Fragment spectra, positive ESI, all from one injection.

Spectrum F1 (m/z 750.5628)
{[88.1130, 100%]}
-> No annotation. Retention 15.1 min. CE 25.

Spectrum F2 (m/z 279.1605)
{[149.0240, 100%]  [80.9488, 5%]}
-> The ion is C16H23O4+. Likely class: Benzene and substituted derivatives. Estimated probability 1.00. Retention 15.1 min. CE 25.
Fragment ions: 149.0240 C8H5O3+ loss of C8H18O

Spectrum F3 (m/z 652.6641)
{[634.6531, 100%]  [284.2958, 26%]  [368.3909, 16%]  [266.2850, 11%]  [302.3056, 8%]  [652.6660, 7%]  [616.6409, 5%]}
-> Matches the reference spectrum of Cer 42:0;O2: C42H85NO3, ion [M+H]+. Class: ceramide. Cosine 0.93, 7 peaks. Retention 15.1 min. CE 25.
Fragment ions: 368.3909 C24H50NO+; 634.6531 C42H84NO2+ loss of H2O; 652.6660 precursor

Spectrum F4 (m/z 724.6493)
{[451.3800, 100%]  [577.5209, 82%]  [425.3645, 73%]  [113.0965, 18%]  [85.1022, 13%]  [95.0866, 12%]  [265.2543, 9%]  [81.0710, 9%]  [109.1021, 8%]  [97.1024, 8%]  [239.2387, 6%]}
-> Level 3: TG 41:1 | C44H82O6 | [M+NH4]+. Only the total of carbons and double bonds is known. Retention 15.2 min. CE 25.
Fragment ions: 81.0710 C6H9+; 85.1022 C6H13+; 95.0866 C7H11+; 97.1024 C7H13+; 109.1021 C8H13+; 113.0965 C7H13O+; 239.2387 C16H31O+; 265.2543 C18H33O+; 425.3645 C26H49O4+

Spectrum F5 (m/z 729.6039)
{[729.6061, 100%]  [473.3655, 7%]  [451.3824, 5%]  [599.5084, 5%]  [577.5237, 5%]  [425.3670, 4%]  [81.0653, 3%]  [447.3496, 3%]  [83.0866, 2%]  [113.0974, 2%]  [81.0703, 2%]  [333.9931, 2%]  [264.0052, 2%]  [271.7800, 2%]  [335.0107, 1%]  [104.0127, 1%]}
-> Tentative composition C44H82NaO6+. Retention 15.2 min. CE 25.
Fragment ions: 81.0703 C6H9+; 83.0866 C6H11+; 113.0974 C7H13O+; 425.3670 C26H49O4+; 451.3824 C28H51O4+; 473.3655 C28H50NaO4+; 729.6061 precursor

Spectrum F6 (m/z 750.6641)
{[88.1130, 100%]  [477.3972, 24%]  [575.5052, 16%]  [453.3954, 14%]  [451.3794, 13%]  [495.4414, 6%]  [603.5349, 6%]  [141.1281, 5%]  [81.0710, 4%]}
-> The ion is C46H88NO6+. Likely class: Glycerolipids. Estimated probability 1.00. Retention 15.2 min. CE 25.
Fragment ions: 81.0710 C6H9+; 141.1281 C9H17O+; 477.3972 C30H53O4+

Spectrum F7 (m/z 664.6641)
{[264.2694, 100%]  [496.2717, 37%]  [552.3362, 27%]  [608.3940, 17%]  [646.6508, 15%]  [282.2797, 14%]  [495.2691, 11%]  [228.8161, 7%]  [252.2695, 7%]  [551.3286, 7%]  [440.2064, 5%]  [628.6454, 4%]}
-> Lipid: Cer 18:1;O2/25:0 (C43H85NO3, [M+H]+). Retention 15.3 min. CE 25.
Fragment ions: 628.6454 C43H82NO+ loss of 2 H2O

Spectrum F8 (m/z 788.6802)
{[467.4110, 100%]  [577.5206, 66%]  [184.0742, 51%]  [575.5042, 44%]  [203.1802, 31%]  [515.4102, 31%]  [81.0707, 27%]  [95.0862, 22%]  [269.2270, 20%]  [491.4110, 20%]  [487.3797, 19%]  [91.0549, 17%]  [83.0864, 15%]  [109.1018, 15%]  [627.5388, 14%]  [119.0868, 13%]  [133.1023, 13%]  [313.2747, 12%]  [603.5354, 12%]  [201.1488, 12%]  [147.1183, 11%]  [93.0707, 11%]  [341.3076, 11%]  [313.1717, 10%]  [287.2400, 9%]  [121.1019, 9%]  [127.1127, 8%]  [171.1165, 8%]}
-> Level 3: TG 46:4 | C49H86O6 | [M+NH4]+. Retention 15.4 min. CE 25.
Fragment ions: 81.0707 C6H9+; 83.0864 C6H11+; 91.0549 C7H7+; 93.0707 C7H9+; 95.0862 C7H11+; 109.1018 C8H13+; 119.0868 C9H11+; 121.1019 C9H13+; 127.1127 C8H15O+; 133.1023 C10H13+; 147.1183 C11H15+; 203.1802 C15H23+; 287.2400 C20H31O+; 341.3076 C21H41O3+; 627.5388 C41H71O4+ loss of C8H19NO2

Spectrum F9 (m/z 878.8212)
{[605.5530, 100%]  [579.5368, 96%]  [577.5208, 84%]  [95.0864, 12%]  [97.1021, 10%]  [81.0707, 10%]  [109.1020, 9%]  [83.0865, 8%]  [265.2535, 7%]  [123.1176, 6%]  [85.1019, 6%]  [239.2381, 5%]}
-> [M+NH4]+ of TG 52:1, C55H104O6 (rule-based lipid annotation). Retention 15.4 min. CE 25.
Fragment ions: 81.0707 C6H9+; 83.0865 C6H11+; 85.1019 C6H13+; 95.0864 C7H11+; 97.1021 C7H13+; 109.1020 C8H13+; 123.1176 C9H15+; 239.2381 C16H31O+

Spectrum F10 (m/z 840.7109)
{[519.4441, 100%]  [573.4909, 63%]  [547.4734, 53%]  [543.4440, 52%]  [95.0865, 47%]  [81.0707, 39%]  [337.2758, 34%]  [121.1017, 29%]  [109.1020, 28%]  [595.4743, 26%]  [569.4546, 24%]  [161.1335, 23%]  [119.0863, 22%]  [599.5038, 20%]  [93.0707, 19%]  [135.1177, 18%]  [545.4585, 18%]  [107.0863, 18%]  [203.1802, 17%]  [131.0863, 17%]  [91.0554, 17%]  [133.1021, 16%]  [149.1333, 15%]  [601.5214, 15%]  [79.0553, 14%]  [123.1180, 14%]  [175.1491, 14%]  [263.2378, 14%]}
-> Lipid: TG 50:6 (C53H90O6, [M+NH4]+). Sum composition; the individual chains are not resolved. Retention 15.4 min. CE 25.
Fragment ions: 79.0553 C6H7+; 81.0707 C6H9+; 91.0554 C7H7+; 93.0707 C7H9+; 95.0865 C7H11+; 107.0863 C8H11+; 109.1020 C8H13+; 119.0863 C9H11+; 121.1017 C9H13+; 123.1180 C9H15+; 131.0863 C10H11+; 133.1021 C10H13+; 135.1177 C10H15+; 149.1333 C11H17+; 161.1335 C12H17+; 175.1491 C13H19+; 203.1802 C15H23+; 337.2758 C21H37O3+; 519.4441 C33H59O4+; 543.4440 C35H59O4+; 573.4909 C37H65O4+

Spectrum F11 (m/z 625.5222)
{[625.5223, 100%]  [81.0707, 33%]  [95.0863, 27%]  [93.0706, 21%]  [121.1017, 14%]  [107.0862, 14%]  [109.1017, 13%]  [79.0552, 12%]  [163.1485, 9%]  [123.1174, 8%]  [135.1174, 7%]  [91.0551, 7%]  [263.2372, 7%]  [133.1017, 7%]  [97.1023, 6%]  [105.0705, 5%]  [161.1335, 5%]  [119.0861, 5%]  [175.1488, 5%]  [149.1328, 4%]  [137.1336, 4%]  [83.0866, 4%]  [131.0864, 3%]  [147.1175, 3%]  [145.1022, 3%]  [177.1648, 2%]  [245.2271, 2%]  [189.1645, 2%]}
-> The ion is C41H69O4+. Likely class: Glycerolipids. Estimated probability 0.94. Retention 15.5 min. CE 25.
Fragment ions: 79.0552 C6H7+; 81.0707 C6H9+; 83.0866 C6H11+; 91.0551 C7H7+; 93.0706 C7H9+; 95.0863 C7H11+; 97.1023 C7H13+; 105.0705 C8H9+; 107.0862 C8H11+; 109.1017 C8H13+; 119.0861 C9H11+; 121.1017 C9H13+; 123.1174 C9H15+; 131.0864 C10H11+; 133.1017 C10H13+; 135.1174 C10H15+; 137.1336 C10H17+; 145.1022 C11H13+; 147.1175 C11H15+; 149.1328 C11H17+; 161.1335 C12H17+; 163.1485 C12H19+; 175.1488 C13H19+; 177.1648 C13H21+; 189.1645 C14H21+; 625.5223 precursor

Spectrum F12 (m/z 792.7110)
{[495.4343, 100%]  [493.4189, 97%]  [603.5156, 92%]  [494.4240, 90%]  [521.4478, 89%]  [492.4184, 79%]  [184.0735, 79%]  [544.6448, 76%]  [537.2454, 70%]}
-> No confident match or formula. Retention 15.5 min. CE 25.

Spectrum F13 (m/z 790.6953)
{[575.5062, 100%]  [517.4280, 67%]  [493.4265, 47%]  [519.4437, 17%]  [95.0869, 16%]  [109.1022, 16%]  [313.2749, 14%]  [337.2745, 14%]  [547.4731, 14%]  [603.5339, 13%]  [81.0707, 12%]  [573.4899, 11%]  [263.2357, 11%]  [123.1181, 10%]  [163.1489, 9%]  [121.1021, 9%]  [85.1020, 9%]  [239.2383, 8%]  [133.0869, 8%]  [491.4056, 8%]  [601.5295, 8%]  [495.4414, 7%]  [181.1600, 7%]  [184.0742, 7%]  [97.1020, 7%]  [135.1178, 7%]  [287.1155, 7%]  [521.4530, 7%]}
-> triacylglycerol; TG 46:3; C49H88O6; [M+NH4]+. Retention 15.7 min. CE 25.
Fragment ions: 81.0707 C6H9+; 85.1020 C6H13+; 95.0869 C7H11+; 97.1020 C7H13+; 109.1022 C8H13+; 121.1021 C9H13+; 123.1181 C9H15+; 135.1178 C10H15+; 163.1489 C12H19+; 181.1600 C12H21O+; 239.2383 C16H31O+; 517.4280 C33H57O4+; 519.4437 C33H59O4+; 575.5062 C37H67O4+

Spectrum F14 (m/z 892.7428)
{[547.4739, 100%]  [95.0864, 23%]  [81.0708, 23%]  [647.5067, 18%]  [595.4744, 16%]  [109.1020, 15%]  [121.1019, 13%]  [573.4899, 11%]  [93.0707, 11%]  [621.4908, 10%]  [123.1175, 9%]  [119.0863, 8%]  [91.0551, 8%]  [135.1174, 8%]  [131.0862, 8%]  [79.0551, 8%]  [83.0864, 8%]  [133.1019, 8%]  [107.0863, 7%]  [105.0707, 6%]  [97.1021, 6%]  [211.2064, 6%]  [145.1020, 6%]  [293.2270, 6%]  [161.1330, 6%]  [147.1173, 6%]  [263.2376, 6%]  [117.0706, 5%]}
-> Level 3: TG 54:8 | C57H94O6 | [M+NH4]+. Retention 15.7 min. CE 25.
Fragment ions: 79.0551 C6H7+; 81.0708 C6H9+; 83.0864 C6H11+; 91.0551 C7H7+; 93.0707 C7H9+; 95.0864 C7H11+; 97.1021 C7H13+; 105.0707 C8H9+; 107.0863 C8H11+; 109.1020 C8H13+; 117.0706 C9H9+; 119.0863 C9H11+; 121.1019 C9H13+; 123.1175 C9H15+; 131.0862 C10H11+; 133.1019 C10H13+; 135.1174 C10H15+; 145.1020 C11H13+; 147.1173 C11H15+; 161.1330 C12H17+; 621.4908 C41H65O4+; 647.5067 C43H67O4+

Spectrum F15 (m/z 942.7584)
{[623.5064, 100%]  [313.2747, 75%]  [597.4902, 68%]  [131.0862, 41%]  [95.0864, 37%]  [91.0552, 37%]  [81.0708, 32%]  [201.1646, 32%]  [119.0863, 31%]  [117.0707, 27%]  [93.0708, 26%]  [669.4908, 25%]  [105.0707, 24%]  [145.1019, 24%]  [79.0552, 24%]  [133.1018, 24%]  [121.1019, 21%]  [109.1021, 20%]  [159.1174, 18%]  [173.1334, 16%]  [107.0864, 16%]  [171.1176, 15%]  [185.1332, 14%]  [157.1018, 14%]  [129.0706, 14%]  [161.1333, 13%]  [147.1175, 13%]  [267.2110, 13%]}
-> Likely formula C61H96O6 ([M+NH4]+, ion C61H100NO6+). Likely class: Glycerolipids. Estimated probability 1.00. Retention 15.8 min. CE 25.
Fragment ions: 79.0552 C6H7+; 81.0708 C6H9+; 91.0552 C7H7+; 93.0708 C7H9+; 95.0864 C7H11+; 105.0707 C8H9+; 107.0864 C8H11+; 109.1021 C8H13+; 117.0707 C9H9+; 119.0863 C9H11+; 121.1019 C9H13+; 129.0706 C10H9+; 131.0862 C10H11+; 133.1018 C10H13+; 145.1019 C11H13+; 147.1175 C11H15+; 157.1018 C12H13+; 159.1174 C12H15+; 161.1333 C12H17+; 171.1176 C13H15+; 173.1334 C13H17+; 185.1332 C14H17+; 201.1646 C15H21+; 623.5064 C41H67O4+; 669.4908 C45H65O4+

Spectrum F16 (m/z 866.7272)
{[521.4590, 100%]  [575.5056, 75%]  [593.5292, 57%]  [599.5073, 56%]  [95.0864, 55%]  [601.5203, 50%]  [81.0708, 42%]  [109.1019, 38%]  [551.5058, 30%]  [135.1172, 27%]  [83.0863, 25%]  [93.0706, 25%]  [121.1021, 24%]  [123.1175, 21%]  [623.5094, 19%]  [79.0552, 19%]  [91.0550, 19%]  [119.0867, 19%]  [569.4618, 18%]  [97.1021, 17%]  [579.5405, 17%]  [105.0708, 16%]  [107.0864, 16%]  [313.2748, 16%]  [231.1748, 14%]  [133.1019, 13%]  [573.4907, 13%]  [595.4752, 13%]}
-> triacylglycerol; TG 52:7; C55H92O6; [M+NH4]+. Only the total of carbons and double bonds is known. Retention 15.8 min. CE 25.
Fragment ions: 79.0552 C6H7+; 81.0708 C6H9+; 83.0863 C6H11+; 91.0550 C7H7+; 93.0706 C7H9+; 95.0864 C7H11+; 97.1021 C7H13+; 105.0708 C8H9+; 107.0864 C8H11+; 109.1019 C8H13+; 119.0867 C9H11+; 121.1021 C9H13+; 123.1175 C9H15+; 133.1019 C10H13+; 135.1172 C10H15+; 521.4590 C33H61O4+; 569.4618 C37H61O4+; 573.4907 C37H65O4+; 579.5405 C37H71O4+; 595.4752 C39H63O4+; 599.5073 C39H67O4+; 623.5094 C41H67O4+

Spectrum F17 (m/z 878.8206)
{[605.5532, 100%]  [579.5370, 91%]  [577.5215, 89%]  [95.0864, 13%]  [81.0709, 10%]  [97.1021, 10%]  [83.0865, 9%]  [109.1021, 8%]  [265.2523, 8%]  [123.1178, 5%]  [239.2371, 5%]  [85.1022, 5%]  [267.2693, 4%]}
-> Lipid: TG 52:1 (C55H104O6, [M+NH4]+). Retention 15.8 min. CE 25.
Fragment ions: 81.0709 C6H9+; 83.0865 C6H11+; 85.1022 C6H13+; 95.0864 C7H11+; 97.1021 C7H13+; 109.1021 C8H13+; 123.1178 C9H15+; 605.5532 C39H73O4+

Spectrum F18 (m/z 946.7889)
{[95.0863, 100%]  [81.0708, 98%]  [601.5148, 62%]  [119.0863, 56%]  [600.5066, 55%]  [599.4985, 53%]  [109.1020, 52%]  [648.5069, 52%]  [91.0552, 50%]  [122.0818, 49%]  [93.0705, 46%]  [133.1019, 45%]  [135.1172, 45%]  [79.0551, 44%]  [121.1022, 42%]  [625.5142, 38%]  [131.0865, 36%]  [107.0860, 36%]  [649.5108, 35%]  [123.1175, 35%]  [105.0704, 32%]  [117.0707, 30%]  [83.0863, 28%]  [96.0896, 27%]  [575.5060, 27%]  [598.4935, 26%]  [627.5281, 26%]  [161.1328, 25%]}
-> The ion is C61H104NO6+. Likely class: Glycerolipids. Estimated probability 0.98. Retention 15.8 min. CE 25.
Fragment ions: 79.0551 C6H7+; 81.0708 C6H9+; 83.0863 C6H11+; 91.0552 C7H7+; 93.0705 C7H9+; 95.0863 C7H11+; 105.0704 C8H9+; 107.0860 C8H11+; 109.1020 C8H13+; 117.0707 C9H9+; 119.0863 C9H11+; 121.1022 C9H13+; 123.1175 C9H15+; 131.0865 C10H11+; 133.1019 C10H13+; 135.1172 C10H15+; 575.5060 C37H67O4+; 627.5281 C40H69NO4+•; 649.5108 C42H67NO4+•

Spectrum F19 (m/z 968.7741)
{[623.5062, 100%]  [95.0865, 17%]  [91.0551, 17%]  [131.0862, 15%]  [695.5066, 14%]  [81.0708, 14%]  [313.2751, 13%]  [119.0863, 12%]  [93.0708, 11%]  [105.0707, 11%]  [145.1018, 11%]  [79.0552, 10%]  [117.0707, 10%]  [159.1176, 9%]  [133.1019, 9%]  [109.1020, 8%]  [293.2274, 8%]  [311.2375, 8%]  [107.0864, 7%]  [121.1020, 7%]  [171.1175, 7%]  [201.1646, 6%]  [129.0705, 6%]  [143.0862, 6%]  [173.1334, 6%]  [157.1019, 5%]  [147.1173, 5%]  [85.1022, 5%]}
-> triacylglycerol; TG 60:12; C63H98O6; [M+NH4]+. Retention 15.9 min. CE 25.
Fragment ions: 79.0552 C6H7+; 81.0708 C6H9+; 85.1022 C6H13+; 91.0551 C7H7+; 93.0708 C7H9+; 95.0865 C7H11+; 105.0707 C8H9+; 107.0864 C8H11+; 109.1020 C8H13+; 117.0707 C9H9+; 119.0863 C9H11+; 121.1020 C9H13+; 129.0705 C10H9+; 131.0862 C10H11+; 133.1019 C10H13+; 143.0862 C11H11+; 145.1018 C11H13+; 147.1173 C11H15+; 157.1019 C12H13+; 159.1176 C12H15+; 171.1175 C13H15+; 173.1334 C13H17+; 201.1646 C15H21+; 695.5066 C47H67O4+

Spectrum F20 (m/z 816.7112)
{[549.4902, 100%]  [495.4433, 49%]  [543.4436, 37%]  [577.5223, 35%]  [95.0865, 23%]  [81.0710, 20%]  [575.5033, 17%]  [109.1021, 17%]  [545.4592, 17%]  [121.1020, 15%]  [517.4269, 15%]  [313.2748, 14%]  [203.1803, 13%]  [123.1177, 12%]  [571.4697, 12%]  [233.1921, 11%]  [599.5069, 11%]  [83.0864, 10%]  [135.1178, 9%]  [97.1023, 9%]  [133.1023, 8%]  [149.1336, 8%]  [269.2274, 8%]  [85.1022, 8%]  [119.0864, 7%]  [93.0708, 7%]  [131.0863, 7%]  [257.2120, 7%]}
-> Level 3: TG 48:4 | C51H90O6 | [M+NH4]+. Only the total of carbons and double bonds is known. Retention 15.9 min. CE 25.
Fragment ions: 81.0710 C6H9+; 83.0864 C6H11+; 85.1022 C6H13+; 93.0708 C7H9+; 95.0865 C7H11+; 97.1023 C7H13+; 109.1021 C8H13+; 119.0864 C9H11+; 121.1020 C9H13+; 123.1177 C9H15+; 131.0863 C10H11+; 133.1023 C10H13+; 135.1178 C10H15+; 149.1336 C11H17+; 203.1803 C15H23+; 233.1921 C16H25O+; 495.4433 C31H59O4+; 543.4436 C35H59O4+; 545.4592 C35H61O4+; 577.5223 C37H69O4+; 599.5069 C39H67O4+

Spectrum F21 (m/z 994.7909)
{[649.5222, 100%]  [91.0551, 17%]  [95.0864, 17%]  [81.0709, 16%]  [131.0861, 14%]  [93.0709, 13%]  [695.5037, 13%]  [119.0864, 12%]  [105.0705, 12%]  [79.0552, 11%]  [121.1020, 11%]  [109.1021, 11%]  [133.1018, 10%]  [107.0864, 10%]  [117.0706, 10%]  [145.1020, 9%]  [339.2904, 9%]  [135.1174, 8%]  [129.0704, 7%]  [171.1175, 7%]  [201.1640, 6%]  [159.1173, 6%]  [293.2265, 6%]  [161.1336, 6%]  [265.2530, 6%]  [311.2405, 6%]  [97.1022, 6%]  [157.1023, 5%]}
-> Tentative composition C65H104NO6+. Retention 15.9 min. CE 25.
Fragment ions: 79.0552 C6H7+; 81.0709 C6H9+; 91.0551 C7H7+; 93.0709 C7H9+; 95.0864 C7H11+; 97.1022 C7H13+; 105.0705 C8H9+; 107.0864 C8H11+; 109.1021 C8H13+; 117.0706 C9H9+; 119.0864 C9H11+; 121.1020 C9H13+; 129.0704 C10H9+; 131.0861 C10H11+; 133.1018 C10H13+; 135.1174 C10H15+; 145.1020 C11H13+; 157.1023 C12H13+; 159.1173 C12H15+; 161.1336 C12H17+; 171.1175 C13H15+; 311.2405 C22H31O+; 649.5222 C43H69O4+

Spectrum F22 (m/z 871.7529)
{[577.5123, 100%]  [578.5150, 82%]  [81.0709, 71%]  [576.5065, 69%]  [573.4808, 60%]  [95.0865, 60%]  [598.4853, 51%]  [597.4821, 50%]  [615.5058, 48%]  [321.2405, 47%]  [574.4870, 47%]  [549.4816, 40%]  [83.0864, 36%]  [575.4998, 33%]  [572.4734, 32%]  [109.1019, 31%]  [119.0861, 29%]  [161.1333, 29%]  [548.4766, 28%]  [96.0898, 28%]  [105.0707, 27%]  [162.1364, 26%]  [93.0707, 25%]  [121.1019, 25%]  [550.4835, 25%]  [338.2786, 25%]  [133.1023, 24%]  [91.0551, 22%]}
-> The ion is C54H99N2O6+. This ion alone may not settle the call. Estimated probability 0.93. Retention 15.9 min. CE 25.
Fragment ions: 81.0709 C6H9+; 83.0864 C6H11+; 91.0551 C7H7+; 93.0707 C7H9+; 95.0865 C7H11+; 105.0707 C8H9+; 109.1019 C8H13+; 119.0861 C9H11+; 121.1019 C9H13+; 133.1023 C10H13+; 161.1333 C12H17+; 321.2405 C15H33N2O5+; 549.4816 C34H63NO4+•; 572.4734 C36H62NO4+; 573.4808 C36H63NO4+•; 574.4870 C36H64NO4+; 577.5123 C36H67NO4+•; 597.4821 C38H63NO4+•; 615.5058 C39H67O5+

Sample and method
Sample origin: Mus musculus
MS platform: Thermo Q Exactive Plus Orbitrap
Time: 16 weeks
Method: positive mode, reversed phase C18
Material: liver
Genotype: wild type
Treatment: high-fat diet
Sample: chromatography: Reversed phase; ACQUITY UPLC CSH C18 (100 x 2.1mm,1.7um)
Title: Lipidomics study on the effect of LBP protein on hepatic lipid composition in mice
